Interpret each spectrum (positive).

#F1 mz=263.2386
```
79.052   25%,
81.070   100% = C6H9+,
91.055   23% = C7H7+,
93.070   12% = C7H9+,
95.085   64% = C7H11+,
99.083   12%,
105.069   18% = C8H9+,
107.086   20% = C8H11+,
245.224   21%,
263.236   35% = precursor
```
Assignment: Ion formula C18H31O+; adduct and structure open. (p = 0.97). Retention 4.6 min.

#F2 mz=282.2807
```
79.054   37% = C6H7+,
81.071   57% = C6H9+,
83.086   69% = C6H11+,
86.060   25% = C4H8NO+,
93.070   37% = C7H9+,
95.085   24% = C7H11+,
97.064   31%,
100.076   22% = C5H10NO+,
121.101   20% = C9H13+,
282.278   100% = precursor
```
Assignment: Tentative: FA 18:1 amide (C18H35NO, [M+H]+). Retention 4.8 min.

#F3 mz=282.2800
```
79.055   84% = C6H7+,
81.071   100% = C6H9+,
83.085   35% = C6H11+,
91.054   21% = C7H7+,
93.069   31% = C7H9+,
100.073   34%,
107.083   23%,
149.137   19%,
153.005   20%,
282.280   50% = precursor
```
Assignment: Ion formula C18H36NO+; adduct and structure open. (p = 0.96). Retention 6.0 min.

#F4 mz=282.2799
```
79.054   30% = C6H7+,
81.071   100% = C6H9+,
83.086   58% = C6H11+,
85.102   23% = C6H13+,
88.076   31% = C4H10NO+,
95.086   35% = C7H11+,
97.064   23% = C6H9O+,
111.118   22% = C8H15+,
121.101   23% = C9H13+,
282.278   96% = precursor
```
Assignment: Ion formula C18H36NO+; adduct and structure open. (p = 0.91). Retention 5.3 min.

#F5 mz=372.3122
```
79.055   53% = C6H7+,
81.071   82% = C6H9+,
93.071   35% = C7H9+,
95.086   100% = C7H11+,
107.086   34% = C8H11+,
109.101   45% = C8H13+,
121.100   29% = C9H13+,
123.117   42% = C9H15+,
263.240   31% = C18H31O+,
337.273   29% = C21H37O3+ loss of H2O + NH3
```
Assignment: Tentative: MG 18:2 (C21H38O4, [M+NH4]+). The chain is known only by its carbons and double bonds. Retention 4.6 min.

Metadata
Organism: Mus musculus
Instrument: maXis
Material: footpad tissue
Title: Molecular changes associated with cutaneous leishmaniasis
MassIVE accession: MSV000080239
